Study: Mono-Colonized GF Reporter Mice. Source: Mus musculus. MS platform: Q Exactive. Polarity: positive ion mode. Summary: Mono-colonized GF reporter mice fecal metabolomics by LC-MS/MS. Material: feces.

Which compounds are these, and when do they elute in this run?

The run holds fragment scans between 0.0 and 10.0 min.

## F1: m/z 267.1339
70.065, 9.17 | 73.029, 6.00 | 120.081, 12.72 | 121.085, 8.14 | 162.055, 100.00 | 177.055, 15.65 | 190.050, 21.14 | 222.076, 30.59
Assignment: Ion formula C13H19N2O4+; adduct and structure open. Eluted at 2.7 min.

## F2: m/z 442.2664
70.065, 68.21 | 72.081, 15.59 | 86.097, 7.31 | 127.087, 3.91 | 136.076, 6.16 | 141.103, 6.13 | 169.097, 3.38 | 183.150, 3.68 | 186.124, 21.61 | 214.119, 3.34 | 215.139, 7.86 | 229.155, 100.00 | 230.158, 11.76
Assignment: Ion C20H36N5O6+, likely [M+H]+ of C20H35N5O6; structure open. Eluted at 2.4 min.
Ranked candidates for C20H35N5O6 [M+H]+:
CCC(C)C(NC(=O)C1CCCN1C(=O)C(NC(=O)C(N)CC(N)=O)C(C)C)C(=O)O (in silico) 10%
CC(C)CC(NC(=O)C1CCCN1C(=O)C(NC(=O)C(N)CC(N)=O)C(C)C)C(=O)O (in silico) 5%
not listed 85%

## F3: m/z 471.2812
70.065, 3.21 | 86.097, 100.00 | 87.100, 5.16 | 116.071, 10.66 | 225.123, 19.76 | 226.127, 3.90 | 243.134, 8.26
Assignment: Ion formula C22H39N4O7+; adduct and structure open. Eluted at 3.1 min.

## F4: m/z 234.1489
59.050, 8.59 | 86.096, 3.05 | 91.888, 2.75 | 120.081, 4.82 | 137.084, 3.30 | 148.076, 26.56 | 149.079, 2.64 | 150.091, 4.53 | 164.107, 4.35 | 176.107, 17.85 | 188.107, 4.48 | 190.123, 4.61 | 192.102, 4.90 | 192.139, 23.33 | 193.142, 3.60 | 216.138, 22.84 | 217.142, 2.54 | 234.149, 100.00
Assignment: Ion formula C14H20NO2+; adduct and structure open. Eluted at 2.5 min.

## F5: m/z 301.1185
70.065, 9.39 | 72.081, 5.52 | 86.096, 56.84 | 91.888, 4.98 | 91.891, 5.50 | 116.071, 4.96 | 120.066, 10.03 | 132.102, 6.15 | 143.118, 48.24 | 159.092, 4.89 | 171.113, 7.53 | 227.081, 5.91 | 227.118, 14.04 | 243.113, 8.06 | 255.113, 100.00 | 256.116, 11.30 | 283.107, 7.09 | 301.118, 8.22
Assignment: Ion C16H17N2O4+, likely [M+H]+ of C16H16N2O4; structure open. Eluted at 2.6 min.

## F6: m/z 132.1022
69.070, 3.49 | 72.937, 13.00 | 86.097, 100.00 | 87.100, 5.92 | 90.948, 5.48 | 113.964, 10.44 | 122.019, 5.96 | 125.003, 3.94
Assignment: Ion C6H14NO2+, likely [M+H]+ of C6H13NO2; structure open. Likely class: Carboxylic acids and derivatives. Eluted at 1.8 min.
Ranked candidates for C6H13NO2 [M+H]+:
Leucine, CC(C)CC(N)C(=O)O 29%
Isoleucine, CCC(C)C(N)C(=O)O 12%
Norleucine, CCCCC(N)C(=O)O 5%
not listed 54%

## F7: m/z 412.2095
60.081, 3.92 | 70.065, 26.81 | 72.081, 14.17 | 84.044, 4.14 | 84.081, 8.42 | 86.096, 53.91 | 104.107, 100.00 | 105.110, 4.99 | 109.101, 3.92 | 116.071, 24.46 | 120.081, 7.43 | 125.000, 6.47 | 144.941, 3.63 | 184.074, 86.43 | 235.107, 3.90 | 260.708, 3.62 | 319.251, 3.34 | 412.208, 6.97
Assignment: Ion C17H35NO8P+, likely [M+H]+ of C17H34NO8P; structure open. Eluted at 2.6 min.

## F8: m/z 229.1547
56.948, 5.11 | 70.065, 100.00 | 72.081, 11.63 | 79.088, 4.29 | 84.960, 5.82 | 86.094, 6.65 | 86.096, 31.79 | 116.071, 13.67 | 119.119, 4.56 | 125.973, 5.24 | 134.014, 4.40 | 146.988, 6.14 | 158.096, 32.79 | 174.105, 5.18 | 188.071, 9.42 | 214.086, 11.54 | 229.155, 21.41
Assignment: Ion C11H21N2O3+, likely [M+H]+ of C11H20N2O3; structure open. Likely class: Carboxylic acids and derivatives. Eluted at 2.1 min.
Ranked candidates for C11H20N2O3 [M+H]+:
Pro-ile, CCC(C)C(NC(=O)C1CCCN1)C(=O)O 13%
not listed 87%

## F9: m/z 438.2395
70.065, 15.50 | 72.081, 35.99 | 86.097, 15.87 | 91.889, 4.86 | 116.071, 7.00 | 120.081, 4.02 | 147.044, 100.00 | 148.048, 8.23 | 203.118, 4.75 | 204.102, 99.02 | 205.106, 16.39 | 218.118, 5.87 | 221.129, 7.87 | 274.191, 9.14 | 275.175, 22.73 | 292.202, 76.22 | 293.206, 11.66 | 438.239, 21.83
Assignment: [M+H]+ of C25H31N3O4. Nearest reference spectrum Dicoumaroyl Spermidine, O=C(C=Cc1ccc(O)cc1)NCCCCNCCCNC(=O)C=Cc1ccc(O)cc1; the fit is partial, so an isomer is as likely. Eluted at 2.7 min.

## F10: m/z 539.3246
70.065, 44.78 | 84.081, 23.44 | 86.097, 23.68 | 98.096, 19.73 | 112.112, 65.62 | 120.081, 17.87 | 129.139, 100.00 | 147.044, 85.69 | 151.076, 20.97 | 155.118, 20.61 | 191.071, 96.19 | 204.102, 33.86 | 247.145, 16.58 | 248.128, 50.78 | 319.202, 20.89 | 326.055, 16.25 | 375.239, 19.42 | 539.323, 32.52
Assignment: Ion C30H43N4O5+, likely [M+H]+ of C30H42N4O5; structure open. Eluted at 2.6 min.
Ranked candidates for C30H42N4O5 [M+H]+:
COc1ccc(C=CC(=O)N2CCCCNCCCNC(c3ccc(O)cc3)CC(=O)NCCC2)cc1OC (in silico) 13%
not listed 87%

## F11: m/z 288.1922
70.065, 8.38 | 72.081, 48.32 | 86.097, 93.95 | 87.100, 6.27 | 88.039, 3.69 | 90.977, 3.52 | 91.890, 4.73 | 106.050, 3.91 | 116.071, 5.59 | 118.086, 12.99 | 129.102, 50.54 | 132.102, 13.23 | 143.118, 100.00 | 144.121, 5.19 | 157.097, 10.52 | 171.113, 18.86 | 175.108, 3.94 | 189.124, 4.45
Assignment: Ion C13H26N3O4+, likely [M+H]+ of C13H25N3O4; structure open. Eluted at 2.1 min.
Ranked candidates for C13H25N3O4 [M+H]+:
Gly-Ile-Val, CCC(C)C(NC(=O)CN)C(=O)NC(C(=O)O)C(C)C 23%
Gly-Leu-Val, CC(C)CC(NC(=O)CN)C(=O)NC(C(=O)O)C(C)C 7%
not listed 70%

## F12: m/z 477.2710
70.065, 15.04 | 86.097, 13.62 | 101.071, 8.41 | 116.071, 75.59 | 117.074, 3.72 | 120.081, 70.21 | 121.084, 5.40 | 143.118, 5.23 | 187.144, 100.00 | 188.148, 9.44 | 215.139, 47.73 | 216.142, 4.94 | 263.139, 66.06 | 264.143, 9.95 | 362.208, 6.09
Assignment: Ion C24H37N4O6+, likely [M+H]+ of C24H36N4O6; structure open. Eluted at 2.9 min.
Ranked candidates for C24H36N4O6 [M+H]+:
CCC(C)C(NC(=O)C(N)C(C)O)C(=O)NC(Cc1ccccc1)C(=O)N1CCCC1C(=O)O (in silico) 19%
CC(C)CC(NC(=O)C(N)C(C)O)C(=O)NC(Cc1ccccc1)C(=O)N1CCCC1C(=O)O (in silico) 3%
not listed 78%

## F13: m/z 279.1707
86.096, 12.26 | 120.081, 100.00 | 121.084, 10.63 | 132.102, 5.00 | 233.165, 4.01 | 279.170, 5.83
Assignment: [M+H]+, C15H22N2O3, N(C(=O)C(N)Cc1ccccc1)C(CC(C)C)C(=O)O, H-Phe-Leu-OH [level 2] The isomer Phenylalanylisoleucine (CCC(C)C(NC(=O)C(N)Cc1ccccc1)C(=O)O) fits about as well. Class: Organic acids and derivatives > Carboxylic acids and derivatives. Eluted at 2.4 min.

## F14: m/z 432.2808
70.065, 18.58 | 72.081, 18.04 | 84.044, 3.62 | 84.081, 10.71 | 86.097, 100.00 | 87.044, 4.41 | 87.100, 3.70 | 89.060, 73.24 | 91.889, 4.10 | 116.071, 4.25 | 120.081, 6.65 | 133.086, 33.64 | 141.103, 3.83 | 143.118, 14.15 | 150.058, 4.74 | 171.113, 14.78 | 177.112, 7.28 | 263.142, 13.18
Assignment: Ion formula C18H42NO10+; adduct and structure open. Likely class: Organooxygen compounds. Eluted at 2.5 min.

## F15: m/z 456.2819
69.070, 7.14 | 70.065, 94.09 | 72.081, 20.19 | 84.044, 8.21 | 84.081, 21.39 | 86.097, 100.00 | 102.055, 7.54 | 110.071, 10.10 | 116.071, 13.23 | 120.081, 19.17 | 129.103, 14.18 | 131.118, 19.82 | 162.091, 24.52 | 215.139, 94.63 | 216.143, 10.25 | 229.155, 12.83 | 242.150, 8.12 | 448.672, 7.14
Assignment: Ion C21H38N5O6+, likely [M+H]+ of C21H37N5O6; structure open. Eluted at 2.0 min.
Ranked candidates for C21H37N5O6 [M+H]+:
CCC(C)C(N)C(=O)NC(CCC(N)=O)C(=O)N1CCCC1C(=O)NC(C(=O)O)C(C)C (in silico) 18%
not listed 82%

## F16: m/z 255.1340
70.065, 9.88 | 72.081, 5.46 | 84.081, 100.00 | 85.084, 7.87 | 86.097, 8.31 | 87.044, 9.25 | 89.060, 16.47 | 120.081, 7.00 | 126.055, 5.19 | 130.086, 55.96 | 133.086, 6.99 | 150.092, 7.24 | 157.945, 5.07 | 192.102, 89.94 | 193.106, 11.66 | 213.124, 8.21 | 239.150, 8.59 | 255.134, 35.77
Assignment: Ion C12H19N2O4+, likely [M+H]+ of C12H18N2O4; structure open. Likely class: Carboxylic acids and derivatives. Eluted at 2.1 min.
Ranked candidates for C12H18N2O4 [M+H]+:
Pyridosine, Cc1cc(=O)c(O)cn1CCCCC(N)C(=O)O 27%
6-(2-acetyl-3-hydroxypyrrol-1-yl)-2-aminohexanoic acid, CC(=O)c1c(O)ccn1CCCCC(N)C(=O)O 3%
not listed 70%

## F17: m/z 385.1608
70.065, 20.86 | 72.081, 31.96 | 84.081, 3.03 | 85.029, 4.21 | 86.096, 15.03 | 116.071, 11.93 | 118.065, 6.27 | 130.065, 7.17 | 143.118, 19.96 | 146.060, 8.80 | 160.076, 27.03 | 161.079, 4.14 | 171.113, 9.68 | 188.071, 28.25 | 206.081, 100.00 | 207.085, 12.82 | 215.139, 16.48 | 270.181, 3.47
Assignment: Ion C17H25N2O8+, likely [M+NH4]+ of C17H21NO8; structure open. Eluted at 2.5 min.
Ranked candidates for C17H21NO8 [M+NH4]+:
O=C(O)C(Cc1c[nH]c2ccccc12)OC1OC(CO)C(O)C(O)C1O (in silico) 12%
not listed 88%

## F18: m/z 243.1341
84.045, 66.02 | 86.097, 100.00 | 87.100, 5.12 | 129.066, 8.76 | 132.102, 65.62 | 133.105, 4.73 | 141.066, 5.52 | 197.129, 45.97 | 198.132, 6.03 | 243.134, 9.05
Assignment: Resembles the [M+H]+ spectrum of Pyroglutamylvaline (CC(C)C(NC(=O)C1CCC(=O)N1)C(=O)O, m/z 229.1183); the precursor differs by +CH2. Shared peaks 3, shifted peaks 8. That gives C11H18N2O4 ([M+H]+). Probably one more CH2 (methylated form or homolog); the site is not known. The formula is firmer than the structure. Eluted at 2.3 min.

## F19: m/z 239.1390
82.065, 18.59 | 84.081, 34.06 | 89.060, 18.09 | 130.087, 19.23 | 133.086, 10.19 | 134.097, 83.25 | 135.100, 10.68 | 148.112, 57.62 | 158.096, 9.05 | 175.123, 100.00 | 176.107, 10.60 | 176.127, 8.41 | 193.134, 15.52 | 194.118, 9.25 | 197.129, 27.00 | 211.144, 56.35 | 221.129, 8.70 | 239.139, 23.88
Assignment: Best ion formula, uncertain: C12H19N2O3+. Likely class: Carboxylic acids and derivatives. Eluted at 2.3 min.
Ranked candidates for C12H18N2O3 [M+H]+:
2-amino-6-(2-formyl-5-methylpyrrol-1-yl)hexanoic acid, Cc1ccc(C=O)n1CCCCC(N)C(=O)O (in silico) 19%
not listed 81%

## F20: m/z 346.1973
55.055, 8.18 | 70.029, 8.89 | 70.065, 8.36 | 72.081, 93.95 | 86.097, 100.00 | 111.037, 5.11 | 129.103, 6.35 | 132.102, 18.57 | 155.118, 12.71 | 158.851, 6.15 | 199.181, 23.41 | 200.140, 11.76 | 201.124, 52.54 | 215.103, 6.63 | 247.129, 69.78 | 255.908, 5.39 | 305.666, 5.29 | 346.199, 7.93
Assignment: Ion C15H28N3O6+, likely [M+H]+ of C15H27N3O6; structure open. Likely class: Polypeptides. Eluted at 1.9 min.
Ranked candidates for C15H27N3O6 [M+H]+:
Val-Asp-Ile, CCC(C)C(NC(=O)C(CC(=O)O)NC(=O)C(N)C(C)C)C(=O)O 7%
Val-Asp-Leu, CC(C)CC(NC(=O)C(CC(=O)O)NC(=O)C(N)C(C)C)C(=O)O 6%
not listed 87%

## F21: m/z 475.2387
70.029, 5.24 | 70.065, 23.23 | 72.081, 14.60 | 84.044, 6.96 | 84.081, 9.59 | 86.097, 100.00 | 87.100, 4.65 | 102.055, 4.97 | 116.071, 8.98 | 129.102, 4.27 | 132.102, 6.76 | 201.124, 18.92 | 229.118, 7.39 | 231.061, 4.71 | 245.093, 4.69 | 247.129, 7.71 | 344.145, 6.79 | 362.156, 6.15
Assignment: Ion C20H35N4O9+, likely [M+H]+ of C20H34N4O9; structure open. Likely class: Polypeptides. Eluted at 2.4 min.

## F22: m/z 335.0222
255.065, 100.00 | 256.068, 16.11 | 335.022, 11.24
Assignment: Ion C15H11O7S+, likely [M+H]+ of C15H10O7S; structure open. Eluted at 3.0 min.
Ranked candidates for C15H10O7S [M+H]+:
Daidzein 4'-sulfate, O=c1c(-c2ccc(OS(=O)(=O)O)cc2)coc2cc(O)ccc12 19%
[3-(4-hydroxyphenyl)-4-oxochromen-7-yl] hydrogen sulfate, O=c1c(-c2ccc(O)cc2)coc2cc(OS(=O)(=O)O)ccc12 6%
not listed 75%

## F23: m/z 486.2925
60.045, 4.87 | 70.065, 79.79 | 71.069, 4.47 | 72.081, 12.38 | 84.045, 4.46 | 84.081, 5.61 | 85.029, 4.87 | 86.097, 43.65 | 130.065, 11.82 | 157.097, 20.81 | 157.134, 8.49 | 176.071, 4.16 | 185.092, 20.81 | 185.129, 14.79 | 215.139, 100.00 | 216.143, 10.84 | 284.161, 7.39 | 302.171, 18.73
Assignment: Ion C22H40N5O7+, likely [M+H]+ of C22H39N5O7; structure open. Likely class: Polypeptides. Eluted at 2.3 min.
Ranked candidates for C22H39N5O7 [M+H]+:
CC(C)CC(NC(=O)C(C)N)C(=O)NC(CO)C(=O)N1CCCC1C(=O)NC(C(=O)O)C(C)C (in silico) 6%
CC(C)CC(N)C(=O)NC(C)C(=O)NC(CO)C(=O)N1CCCC1C(=O)NC(C(=O)O)C(C)C (in silico) 6%
not listed 88%

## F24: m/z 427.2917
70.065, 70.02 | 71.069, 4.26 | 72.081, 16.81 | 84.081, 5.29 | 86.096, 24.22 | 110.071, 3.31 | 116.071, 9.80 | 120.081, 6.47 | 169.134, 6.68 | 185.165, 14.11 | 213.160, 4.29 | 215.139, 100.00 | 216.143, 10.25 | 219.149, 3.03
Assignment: Ion C21H39N4O5+, likely [M+H]+ of C21H38N4O5; structure open. Eluted at 2.6 min.
Ranked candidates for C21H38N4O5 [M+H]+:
CC(C)CC(NC(=O)C(N)C(C)C)C(=O)N1CCCC1C(=O)NC(C(=O)O)C(C)C 15%
CCC(C)C(NC(=O)C(N)C(C)C)C(=O)N1CCCC1C(=O)NC(C(=O)O)C(C)C (in silico) 7%
not listed 78%

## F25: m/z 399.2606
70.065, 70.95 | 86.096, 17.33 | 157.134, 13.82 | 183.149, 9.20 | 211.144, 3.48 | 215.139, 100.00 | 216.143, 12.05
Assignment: Ion C19H35N4O5+, likely [M+H]+ of C19H34N4O5; structure open. Likely class: Polypeptides. Eluted at 2.4 min.
Ranked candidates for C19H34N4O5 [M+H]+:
CCC(C)C(NC(=O)C(C)N)C(=O)N1CCCC1C(=O)NC(C(=O)O)C(C)C (in silico) 13%
not listed 87%

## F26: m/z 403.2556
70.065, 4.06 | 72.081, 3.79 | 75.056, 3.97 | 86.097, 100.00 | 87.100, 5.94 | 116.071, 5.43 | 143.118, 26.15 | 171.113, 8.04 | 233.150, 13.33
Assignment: Ion C18H35N4O6+, likely [M+H]+ of C18H34N4O6; structure open. Eluted at 2.2 min.

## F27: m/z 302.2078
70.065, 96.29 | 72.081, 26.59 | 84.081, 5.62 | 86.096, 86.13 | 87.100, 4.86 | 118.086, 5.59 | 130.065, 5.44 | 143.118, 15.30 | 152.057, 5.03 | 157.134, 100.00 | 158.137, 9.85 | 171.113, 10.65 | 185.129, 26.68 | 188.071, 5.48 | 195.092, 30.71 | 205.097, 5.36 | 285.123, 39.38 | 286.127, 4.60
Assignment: Ion C14H28N3O4+, likely [M+H]+ of C14H27N3O4; structure open. Eluted at 2.2 min.
